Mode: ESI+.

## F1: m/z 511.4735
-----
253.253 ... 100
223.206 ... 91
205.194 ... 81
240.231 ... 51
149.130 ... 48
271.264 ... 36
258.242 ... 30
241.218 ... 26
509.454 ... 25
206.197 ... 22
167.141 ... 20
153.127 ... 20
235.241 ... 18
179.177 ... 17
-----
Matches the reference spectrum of 15-hydroxy pentadecanoic acid-C17:0. Formula C32H62O4, ion [M+H]+, structure C(CCCCCCCC)CCCCCCCC(=O)OCCCCCCCCCCCCCCC(=O)O. Chain, branch and double-bond positions are not determined. Retention 7.7 min.
Peak formulas, by exact mass: 235.241 = C17H31+; 223.206 = C15H27O+; 205.194 = C15H25+; 179.177 = C13H23+; 167.141 = C11H19O+; 153.127 = C10H17O+; 149.130 = C11H17+

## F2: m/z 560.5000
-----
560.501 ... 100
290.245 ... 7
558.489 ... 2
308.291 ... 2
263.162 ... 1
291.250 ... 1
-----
Composition C34H67NNaO3+; not identified further. This ion alone may not settle the call. Retention 8.0 min.

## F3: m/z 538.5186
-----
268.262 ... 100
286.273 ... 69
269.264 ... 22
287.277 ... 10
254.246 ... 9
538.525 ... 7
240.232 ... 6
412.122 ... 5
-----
Composition C34H68NO3+; not identified further. Retention 8.0 min.
Peak formulas, by exact mass: 286.273 = C17H36NO2+; 268.262 = C17H34NO+; 254.246 = C16H32NO+; 240.232 = C15H30NO+

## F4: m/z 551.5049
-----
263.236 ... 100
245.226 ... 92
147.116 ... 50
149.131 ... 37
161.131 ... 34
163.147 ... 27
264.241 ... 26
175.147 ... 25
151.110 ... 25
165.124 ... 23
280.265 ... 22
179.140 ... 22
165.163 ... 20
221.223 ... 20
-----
Composition C35H67O4+; not identified further. Retention 8.2 min.
Peak formulas, by exact mass: 263.236 = C18H31O+; 245.226 = C18H29+; 221.223 = C16H29+; 179.140 = C12H19O+; 175.147 = C13H19+; 165.163 = C12H21+; 163.147 = C12H19+; 161.131 = C12H17+; 151.110 = C10H15O+; 149.131 = C11H17+; 147.116 = C11H15+

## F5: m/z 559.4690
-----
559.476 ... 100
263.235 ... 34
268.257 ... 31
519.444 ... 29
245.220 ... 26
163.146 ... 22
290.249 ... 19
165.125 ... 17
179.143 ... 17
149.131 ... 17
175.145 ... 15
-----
Not annotated. Retention 8.3 min.

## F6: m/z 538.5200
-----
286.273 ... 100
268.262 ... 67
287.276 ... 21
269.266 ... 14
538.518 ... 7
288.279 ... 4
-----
Composition C34H68NO3+; not identified further. Retention 8.6 min.
Peak formulas, by exact mass: 538.518 = C34H68NO3+ (precursor); 286.273 = C17H36NO2+; 268.262 = C17H34NO+

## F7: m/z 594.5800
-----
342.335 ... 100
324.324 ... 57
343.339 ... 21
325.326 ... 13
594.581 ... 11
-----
Composition C38H76NO3+; not identified further. Retention 9.1 min.
Peak formulas, by exact mass: 594.581 = C38H76NO3+ (precursor); 342.335 = C21H44NO2+; 324.324 = C21H42NO+

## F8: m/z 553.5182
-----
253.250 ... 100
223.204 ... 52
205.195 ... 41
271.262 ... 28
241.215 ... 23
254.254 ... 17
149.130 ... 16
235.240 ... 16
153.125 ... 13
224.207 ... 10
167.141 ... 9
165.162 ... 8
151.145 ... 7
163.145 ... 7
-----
Composition C35H69O4+; not identified further. Retention 9.4 min.
Peak formulas, by exact mass: 271.262 = C17H35O2+; 253.250 = C17H33O+; 241.215 = C15H29O2+; 235.240 = C17H31+; 223.204 = C15H27O+; 205.195 = C15H25+; 167.141 = C11H19O+; 165.162 = C12H21+; 163.145 = C12H19+; 153.125 = C10H17O+; 149.130 = C11H17+

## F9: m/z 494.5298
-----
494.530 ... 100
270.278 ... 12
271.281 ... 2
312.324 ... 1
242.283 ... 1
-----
Likely formula C33H67NO ([M+H]+, ion C33H68NO+). Retention 9.7 min.
Peak formulas, by exact mass: 494.530 = C33H68NO+ (precursor); 312.324 = C20H42NO+; 270.278 = C17H36NO+; 242.283 = C16H36N+
Chance of each structure for C33H67NO [M+H]+: 18% CCCCCCCCCCCCCCCCNC(=O)CCCCCCCCCCCCCCCC (in silico); 82% not listed

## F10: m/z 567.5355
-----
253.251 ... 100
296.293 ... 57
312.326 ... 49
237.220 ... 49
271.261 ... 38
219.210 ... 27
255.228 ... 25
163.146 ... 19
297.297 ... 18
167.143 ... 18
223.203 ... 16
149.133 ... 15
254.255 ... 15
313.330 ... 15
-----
Composition C36H71O4+; not identified further. Retention 9.9 min.
Peak formulas, by exact mass: 271.261 = C17H35O2+; 255.228 = C16H31O2+; 253.251 = C17H33O+; 237.220 = C16H29O+; 223.203 = C15H27O+; 219.210 = C16H27+; 167.143 = C11H19O+; 163.146 = C12H19+

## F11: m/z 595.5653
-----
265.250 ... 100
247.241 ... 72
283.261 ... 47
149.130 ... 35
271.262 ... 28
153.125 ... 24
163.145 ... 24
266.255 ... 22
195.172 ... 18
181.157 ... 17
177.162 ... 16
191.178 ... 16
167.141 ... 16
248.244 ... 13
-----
Level 2: C38H74O4 | [M+H]+ | CCCCCCCCCCCCCCCCCCCC(OC(=O)CCCCCCCCCCCCCCCC)C(=O)O Chain, branch and double-bond positions are not determined. Retention 11.0 min.
Peak formulas, by exact mass: 283.261 = C18H35O2+; 271.262 = C17H35O2+; 265.250 = C18H33O+; 247.241 = C18H31+; 195.172 = C13H23O+; 191.178 = C14H23+; 181.157 = C12H21O+; 177.162 = C13H21+; 167.141 = C11H19O+; 153.125 = C10H17O+; 149.130 = C11H17+

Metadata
Acquired on: maXis
Study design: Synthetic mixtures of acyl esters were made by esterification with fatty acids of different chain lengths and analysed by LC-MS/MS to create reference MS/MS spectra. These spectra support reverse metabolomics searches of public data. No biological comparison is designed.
This injection: run type: standard; material: synthetic acyl ester mixture with fatty acid C17:0; method: LC-MS/MS, maXis Q-ToF, positive mode
Study: Synthetic mixtures of acyl esters
Repository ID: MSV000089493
